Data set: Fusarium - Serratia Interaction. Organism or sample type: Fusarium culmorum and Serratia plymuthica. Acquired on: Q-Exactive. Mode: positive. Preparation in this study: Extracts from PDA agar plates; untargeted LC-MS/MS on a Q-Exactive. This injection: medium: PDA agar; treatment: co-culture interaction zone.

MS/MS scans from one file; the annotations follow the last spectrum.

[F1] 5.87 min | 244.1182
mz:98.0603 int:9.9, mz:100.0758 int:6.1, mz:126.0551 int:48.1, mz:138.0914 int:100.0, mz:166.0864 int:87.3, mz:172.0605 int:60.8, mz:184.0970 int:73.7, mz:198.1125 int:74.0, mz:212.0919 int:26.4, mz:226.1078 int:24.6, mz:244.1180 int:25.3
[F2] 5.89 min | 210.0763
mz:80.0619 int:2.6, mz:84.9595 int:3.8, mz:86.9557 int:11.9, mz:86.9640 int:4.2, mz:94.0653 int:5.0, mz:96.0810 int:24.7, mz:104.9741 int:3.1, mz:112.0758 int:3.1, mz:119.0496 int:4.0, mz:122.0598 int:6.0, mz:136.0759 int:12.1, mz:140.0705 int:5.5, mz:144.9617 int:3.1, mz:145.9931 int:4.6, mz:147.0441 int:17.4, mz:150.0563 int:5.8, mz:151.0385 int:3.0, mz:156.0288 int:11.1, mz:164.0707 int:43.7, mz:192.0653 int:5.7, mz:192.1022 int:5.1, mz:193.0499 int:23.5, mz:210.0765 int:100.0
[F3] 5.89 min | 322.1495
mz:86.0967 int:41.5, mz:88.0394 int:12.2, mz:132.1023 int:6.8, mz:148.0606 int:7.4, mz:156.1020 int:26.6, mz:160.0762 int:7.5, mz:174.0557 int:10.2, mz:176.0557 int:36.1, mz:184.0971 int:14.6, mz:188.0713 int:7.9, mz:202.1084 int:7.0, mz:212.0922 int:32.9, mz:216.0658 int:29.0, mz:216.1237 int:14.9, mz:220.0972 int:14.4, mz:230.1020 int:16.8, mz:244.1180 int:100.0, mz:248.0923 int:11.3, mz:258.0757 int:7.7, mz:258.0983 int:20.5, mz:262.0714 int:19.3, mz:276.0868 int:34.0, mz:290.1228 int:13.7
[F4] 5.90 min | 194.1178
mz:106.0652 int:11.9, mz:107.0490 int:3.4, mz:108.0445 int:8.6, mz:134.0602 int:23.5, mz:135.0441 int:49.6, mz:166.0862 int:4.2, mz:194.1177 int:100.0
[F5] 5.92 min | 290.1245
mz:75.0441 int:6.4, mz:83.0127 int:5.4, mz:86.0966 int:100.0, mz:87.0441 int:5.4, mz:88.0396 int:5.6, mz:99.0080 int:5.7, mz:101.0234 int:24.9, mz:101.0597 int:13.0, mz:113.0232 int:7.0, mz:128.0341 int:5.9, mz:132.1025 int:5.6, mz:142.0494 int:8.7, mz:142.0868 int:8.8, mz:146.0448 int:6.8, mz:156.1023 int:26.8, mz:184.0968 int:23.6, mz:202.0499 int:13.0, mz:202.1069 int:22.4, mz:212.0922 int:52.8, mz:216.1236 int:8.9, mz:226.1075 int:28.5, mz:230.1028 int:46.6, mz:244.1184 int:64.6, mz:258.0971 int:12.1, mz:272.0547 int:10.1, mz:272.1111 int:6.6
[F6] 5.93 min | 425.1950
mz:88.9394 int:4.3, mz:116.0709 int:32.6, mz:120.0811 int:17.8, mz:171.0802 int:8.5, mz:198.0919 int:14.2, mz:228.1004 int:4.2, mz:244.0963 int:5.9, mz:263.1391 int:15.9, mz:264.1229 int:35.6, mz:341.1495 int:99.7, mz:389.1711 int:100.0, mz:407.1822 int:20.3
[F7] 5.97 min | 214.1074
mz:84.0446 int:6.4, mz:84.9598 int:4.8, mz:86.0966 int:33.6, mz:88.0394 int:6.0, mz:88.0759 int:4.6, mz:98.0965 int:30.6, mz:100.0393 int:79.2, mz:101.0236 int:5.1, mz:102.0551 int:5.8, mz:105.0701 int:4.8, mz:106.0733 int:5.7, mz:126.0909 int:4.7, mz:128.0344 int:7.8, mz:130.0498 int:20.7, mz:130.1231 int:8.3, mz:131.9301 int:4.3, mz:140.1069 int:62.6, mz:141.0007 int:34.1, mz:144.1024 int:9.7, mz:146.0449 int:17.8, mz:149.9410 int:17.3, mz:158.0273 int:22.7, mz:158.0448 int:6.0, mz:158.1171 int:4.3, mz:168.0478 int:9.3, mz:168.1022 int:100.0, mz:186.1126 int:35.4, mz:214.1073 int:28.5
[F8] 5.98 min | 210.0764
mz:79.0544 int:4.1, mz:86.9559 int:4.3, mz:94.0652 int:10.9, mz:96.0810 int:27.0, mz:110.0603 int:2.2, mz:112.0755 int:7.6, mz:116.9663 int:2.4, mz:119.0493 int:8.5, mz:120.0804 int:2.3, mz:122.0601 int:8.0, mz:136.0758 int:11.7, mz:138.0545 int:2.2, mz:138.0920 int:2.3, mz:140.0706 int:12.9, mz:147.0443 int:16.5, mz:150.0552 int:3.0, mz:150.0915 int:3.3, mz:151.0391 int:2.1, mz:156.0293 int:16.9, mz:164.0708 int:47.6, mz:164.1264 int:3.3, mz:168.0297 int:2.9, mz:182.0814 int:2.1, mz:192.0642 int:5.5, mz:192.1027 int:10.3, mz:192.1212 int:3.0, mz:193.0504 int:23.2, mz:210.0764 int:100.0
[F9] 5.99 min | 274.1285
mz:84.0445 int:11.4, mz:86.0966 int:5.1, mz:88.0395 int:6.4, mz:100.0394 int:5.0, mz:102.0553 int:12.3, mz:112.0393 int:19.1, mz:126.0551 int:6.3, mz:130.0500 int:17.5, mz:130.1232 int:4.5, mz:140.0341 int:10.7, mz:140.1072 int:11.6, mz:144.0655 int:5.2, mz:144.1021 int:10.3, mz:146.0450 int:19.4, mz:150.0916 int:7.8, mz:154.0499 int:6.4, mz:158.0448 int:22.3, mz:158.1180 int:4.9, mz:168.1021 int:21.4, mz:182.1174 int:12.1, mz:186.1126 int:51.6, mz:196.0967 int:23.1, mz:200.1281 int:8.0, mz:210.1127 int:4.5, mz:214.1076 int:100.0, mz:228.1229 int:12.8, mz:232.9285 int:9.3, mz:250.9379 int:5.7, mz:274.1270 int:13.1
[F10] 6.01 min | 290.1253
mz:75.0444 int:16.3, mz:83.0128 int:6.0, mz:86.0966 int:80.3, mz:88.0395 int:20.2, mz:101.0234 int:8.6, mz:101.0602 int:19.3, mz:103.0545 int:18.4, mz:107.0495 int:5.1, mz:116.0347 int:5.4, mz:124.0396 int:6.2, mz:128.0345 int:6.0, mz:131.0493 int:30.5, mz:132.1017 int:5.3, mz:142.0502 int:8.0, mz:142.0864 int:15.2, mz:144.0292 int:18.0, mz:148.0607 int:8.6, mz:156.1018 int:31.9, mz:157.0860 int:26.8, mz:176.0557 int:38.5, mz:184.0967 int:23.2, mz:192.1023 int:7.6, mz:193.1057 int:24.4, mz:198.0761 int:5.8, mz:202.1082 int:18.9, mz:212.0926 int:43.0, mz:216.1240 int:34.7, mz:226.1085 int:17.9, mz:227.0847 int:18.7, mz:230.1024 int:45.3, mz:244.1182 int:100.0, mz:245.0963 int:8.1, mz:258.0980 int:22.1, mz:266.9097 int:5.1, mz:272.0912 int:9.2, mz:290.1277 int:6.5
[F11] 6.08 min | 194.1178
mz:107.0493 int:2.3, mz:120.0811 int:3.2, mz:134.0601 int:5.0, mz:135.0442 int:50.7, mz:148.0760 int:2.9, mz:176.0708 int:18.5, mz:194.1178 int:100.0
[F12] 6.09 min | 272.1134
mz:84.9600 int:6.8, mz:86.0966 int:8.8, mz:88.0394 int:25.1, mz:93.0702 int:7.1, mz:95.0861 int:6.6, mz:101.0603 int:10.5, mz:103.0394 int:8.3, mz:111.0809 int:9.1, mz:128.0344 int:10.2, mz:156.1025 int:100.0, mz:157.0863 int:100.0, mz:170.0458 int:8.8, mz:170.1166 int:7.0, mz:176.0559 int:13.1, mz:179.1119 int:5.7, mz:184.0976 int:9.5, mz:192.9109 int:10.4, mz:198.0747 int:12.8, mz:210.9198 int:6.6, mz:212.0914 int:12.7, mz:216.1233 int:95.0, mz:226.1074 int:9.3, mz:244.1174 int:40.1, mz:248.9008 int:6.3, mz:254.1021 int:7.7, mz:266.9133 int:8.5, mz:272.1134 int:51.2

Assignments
F1 (244.1182): The ion is C11H18NO5+. Likely class: Carboxylic acids and derivatives.
Assigned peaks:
- 98.0603 C5H8NO+
- 100.0758 C5H10NO+
- 126.0551 C6H8NO2+
- 138.0914 C8H12NO+
- 166.0864 C9H12NO2+ (loss of C2H6O3)
- 172.0605 C7H10NO4+ (loss of C4H8O)
- 184.0970 C9H14NO3+ (loss of C2H4O2)
- 198.1125 C10H16NO3+ (loss of CH2O2)
- 212.0919 C10H14NO4+ (loss of CH4O)
- 226.1078 C11H16NO4+ (loss of H2O)
- 244.1180 C11H18NO5+ (precursor)
F2 (210.0763): The ion is C10H12NO4+.
Assigned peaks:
- 94.0653 C6H8N+
- 96.0810 C6H10N+
- 112.0758 C6H10NO+ (loss of C4H2O3)
- 119.0496 C8H7O+ (loss of C2H5NO3)
- 122.0598 C7H8NO+ (loss of C3H4O3)
- 136.0759 C8H10NO+ (loss of C2H2O3)
- 140.0705 C7H10NO2+ (loss of C3H2O2)
- 147.0441 C9H7O2+ (loss of CH5NO2)
- 151.0385 C8H7O3+ (loss of C2H5NO)
- 156.0288 C6H6NO4+ (loss of C4H6)
- 164.0707 C9H10NO2+ (loss of CH2O2)
- 192.0653 C10H10NO3+ (loss of H2O)
- 193.0499 C10H9O4+ (loss of NH3)
- 210.0765 C10H12NO4+ (precursor)
F3 (322.1495): Likely formula C13H23NO8 ([M+H]+, ion C13H24NO8+).
Assigned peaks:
- 86.0967 C5H12N+
- 88.0394 C3H6NO2+
- 132.1023 C6H14NO2+
- 148.0606 C5H10NO4+
- 156.1020 C8H14NO2+
- 160.0762 C10H10NO+
- 174.0557 C10H8NO2+
- 176.0557 C6H10NO5+
- 184.0971 C9H14NO3+
- 188.0713 C11H10NO2+
- 202.1084 C9H16NO4+
- 212.0922 C10H14NO4+
- 216.1237 C10H18NO4+
- 220.0972 C12H14NO3+
- 230.1020 C10H16NO5+ (loss of C3H8O3)
- 244.1180 C11H18NO5+ (loss of C2H6O3)
- 258.0983 C11H16NO6+ (loss of C2H8O2)
- 290.1228 C12H20NO7+ (loss of CH4O)
F4 (194.1178): The ion is C11H16NO2+.
Ranked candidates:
- isoproterenol, CC(C)NCC(O)c1ccc(O)c(O)c1 as [M+H-H2O]+: 30%
- 2-phenyl-2-(propylamino)acetic acid, CCCNC(C(=O)O)c1ccccc1 as [M+H]+: 4%
- none of these: 66%
Assigned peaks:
- 106.0652 C7H8N+ (loss of C4H8O2)
- 107.0490 C7H7O+ (loss of C4H9NO)
- 108.0445 C6H6NO+ (loss of C5H10O)
- 134.0602 C8H8NO+ (loss of C3H8O)
- 135.0441 C8H7O2+ (loss of C3H9N)
- 166.0862 C9H12NO2+ (loss of C2H4)
- 194.1177 C11H16NO2+ (precursor)
F5 (290.1245): Likely formula C12H19NO7 ([M+H]+, ion C12H20NO7+).
Assigned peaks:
- 75.0441 C3H7O2+
- 83.0127 C4H3O2+
- 86.0966 C5H12N+
- 87.0441 C4H7O2+
- 88.0396 C3H6NO2+
- 99.0080 C4H3O3+
- 101.0234 C4H5O3+
- 101.0597 C5H9O2+
- 113.0232 C5H5O3+
- 128.0341 C5H6NO3+
- 132.1025 C6H14NO2+
- 142.0494 C6H8NO3+
- 142.0868 C7H12NO2+
- 146.0448 C5H8NO4+
- 156.1023 C8H14NO2+
- 184.0968 C9H14NO3+
- 202.0499 C11H8NO3+ (loss of CH12O4)
- 202.1069 C9H16NO4+ (loss of C3H4O3)
- 212.0922 C10H14NO4+ (loss of C2H6O3)
- 216.1236 C10H18NO4+ (loss of C2H2O3)
- 226.1075 C11H16NO4+ (loss of CH2O2 + H2O)
- 230.1028 C10H16NO5+ (loss of C2H4O2)
- 244.1184 C11H18NO5+ (loss of CH2O2)
- 258.0971 C11H16NO6+ (loss of CH4O)
F6 (425.1950): Likely formula C20H28N2O8 ([M+H]+, ion C20H29N2O8+).
Ranked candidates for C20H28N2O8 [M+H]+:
- O=C(CNC(Cc1ccccc1)C(=O)N1CCCC1C(=O)O)C(O)C(O)C(O)CO (in silico): 13%
- O=C(O)C1CCCN1C(=O)C(Cc1ccccc1)NCC1(O)OC(CO)C(O)C1O (in silico): 4%
- none of these: 83%
Assigned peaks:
- 116.0709 C5H10NO2+
- 120.0811 C8H10N+
- 171.0802 C12H11O+
- 198.0919 C13H12NO+
- 244.0963 C14H14NO3+
- 263.1391 C14H19N2O3+
- 264.1229 C14H18NO4+
- 341.1495 C19H21N2O4+ (loss of CH8O4)
- 389.1711 C20H25N2O6+ (loss of 2 H2O)
- 407.1822 C20H27N2O7+ (loss of H2O)
F7 (214.1074): The ion is C10H16NO4+.
Assigned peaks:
- 84.0446 C4H6NO+
- 86.0966 C5H12N+
- 88.0394 C3H6NO2+
- 88.0759 C4H10NO+
- 98.0965 C6H12N+
- 100.0393 C4H6NO2+
- 101.0236 C4H5O3+
- 102.0551 C4H8NO2+
- 105.0701 C8H9+
- 126.0909 C7H12NO+ (loss of C3H4O3)
- 128.0344 C5H6NO3+ (loss of C5H10O)
- 130.0498 C5H8NO3+ (loss of C5H8O)
- 130.1231 C7H16NO+ (loss of C3O3)
- 140.1069 C8H14NO+ (loss of C2H2O3)
- 144.1024 C7H14NO2+ (loss of C3H2O2)
- 146.0449 C5H8NO4+ (loss of C5H8)
- 158.0448 C6H8NO4+ (loss of C4H8)
- 158.1171 C8H16NO2+ (loss of C2O2)
- 168.1022 C9H14NO2+ (loss of CH2O2)
- 186.1126 C9H16NO3+ (loss of CO)
- 214.1073 C10H16NO4+ (precursor)
F8 (210.0764): The ion is C10H12NO4+.
Assigned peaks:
- 79.0544 C6H7+
- 94.0652 C6H8N+
- 96.0810 C6H10N+
- 110.0603 C6H8NO+
- 112.0755 C6H10NO+ (loss of C4H2O3)
- 119.0493 C8H7O+ (loss of C2H5NO3)
- 120.0804 C8H10N+ (loss of C2H2O4)
- 122.0601 C7H8NO+ (loss of C3H4O3)
- 136.0758 C8H10NO+ (loss of C2H2O3)
- 138.0545 C7H8NO2+ (loss of C3H4O2)
- 138.0920 C8H12NO+ (loss of C2O3)
- 140.0706 C7H10NO2+ (loss of C3H2O2)
- 147.0443 C9H7O2+ (loss of CH5NO2)
- 150.0552 C8H8NO2+ (loss of C2H4O2)
- 151.0391 C8H7O3+ (loss of C2H5NO)
- 156.0293 C6H6NO4+ (loss of C4H6)
- 164.0708 C9H10NO2+ (loss of CH2O2)
- 168.0297 C7H6NO4+ (loss of C3H6)
- 182.0814 C9H12NO3+ (loss of CO)
- 193.0504 C10H9O4+ (loss of NH3)
- 210.0764 C10H12NO4+ (precursor)
F9 (274.1285): Likely formula C12H19NO6 ([M+H]+, ion C12H20NO6+). Likely class: Carboxylic acids and derivatives.
Assigned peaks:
- 84.0445 C4H6NO+
- 86.0966 C5H12N+
- 88.0395 C3H6NO2+
- 100.0394 C4H6NO2+
- 102.0553 C4H8NO2+
- 112.0393 C5H6NO2+
- 126.0551 C6H8NO2+
- 130.0500 C5H8NO3+
- 130.1232 C7H16NO+
- 140.0341 C6H6NO3+
- 140.1072 C8H14NO+
- 144.0655 C6H10NO3+
- 144.1021 C7H14NO2+
- 146.0450 C5H8NO4+
- 150.0916 C9H12NO+
- 154.0499 C7H8NO3+
- 158.0448 C6H8NO4+
- 158.1180 C8H16NO2+
- 168.1021 C9H14NO2+
- 182.1174 C10H16NO2+ (loss of C2H4O4)
- 186.1126 C9H16NO3+ (loss of C3H4O3)
- 196.0967 C10H14NO3+ (loss of C2H6O3)
- 200.1281 C10H18NO3+ (loss of C2H2O3)
- 210.1127 C11H16NO3+ (loss of CH2O2 + H2O)
- 214.1076 C10H16NO4+ (loss of C2H4O2)
- 228.1229 C11H18NO4+ (loss of CH2O2)
- 274.1270 C12H20NO6+ (precursor)
F10 (290.1253): Likely formula C12H19NO7 ([M+H]+, ion C12H20NO7+).
Assigned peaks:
- 75.0444 C3H7O2+
- 83.0128 C4H3O2+
- 86.0966 C5H12N+
- 88.0395 C3H6NO2+
- 101.0234 C4H5O3+
- 101.0602 C5H9O2+
- 103.0545 C8H7+
- 107.0495 C7H7O+
- 116.0347 C4H6NO3+
- 124.0396 C6H6NO2+
- 128.0345 C5H6NO3+
- 131.0493 C9H7O+
- 132.1017 C6H14NO2+
- 142.0502 C6H8NO3+
- 142.0864 C7H12NO2+
- 144.0292 C5H6NO4+
- 148.0607 C5H10NO4+
- 156.1018 C8H14NO2+
- 157.0860 C8H13O3+
- 176.0557 C6H10NO5+
- 184.0967 C9H14NO3+
- 192.1023 C11H14NO2+ (loss of CH6O5)
- 198.0761 C9H12NO4+ (loss of C3H8O3)
- 202.1082 C9H16NO4+ (loss of C3H4O3)
- 212.0926 C10H14NO4+ (loss of C2H6O3)
- 216.1240 C10H18NO4+ (loss of C2H2O3)
- 226.1085 C11H16NO4+ (loss of CH2O2 + H2O)
- 230.1024 C10H16NO5+ (loss of C2H4O2)
- 244.1182 C11H18NO5+ (loss of CH2O2)
- 258.0980 C11H16NO6+ (loss of CH4O)
F11 (194.1178): The ion is C11H16NO2+.
Assigned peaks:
- 107.0493 C7H7O+ (loss of C4H9NO)
- 120.0811 C8H10N+ (loss of C3H6O2)
- 134.0601 C8H8NO+ (loss of C3H8O)
- 135.0442 C8H7O2+ (loss of C3H9N)
- 148.0760 C9H10NO+ (loss of C2H6O)
- 194.1178 C11H16NO2+ (precursor)
F12 (272.1134): The ion is C12H18NO6+.
Assigned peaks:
- 86.0966 C5H12N+
- 88.0394 C3H6NO2+
- 93.0702 C7H9+
- 95.0861 C7H11+
- 101.0603 C5H9O2+
- 103.0394 C4H7O3+
- 111.0809 C7H11O+
- 128.0344 C5H6NO3+
- 156.1025 C8H14NO2+
- 157.0863 C8H13O3+
- 170.0458 C7H8NO4+
- 176.0559 C6H10NO5+ (loss of C6H8O)
- 184.0976 C9H14NO3+ (loss of C3H4O3)
- 212.0914 C10H14NO4+ (loss of C2H4O2)
- 216.1233 C10H18NO4+ (loss of C2O2)
- 226.1074 C11H16NO4+ (loss of CH2O2)
- 244.1174 C11H18NO5+ (loss of CO)
- 254.1021 C12H16NO5+ (loss of H2O)
- 272.1134 C12H18NO6+ (precursor)
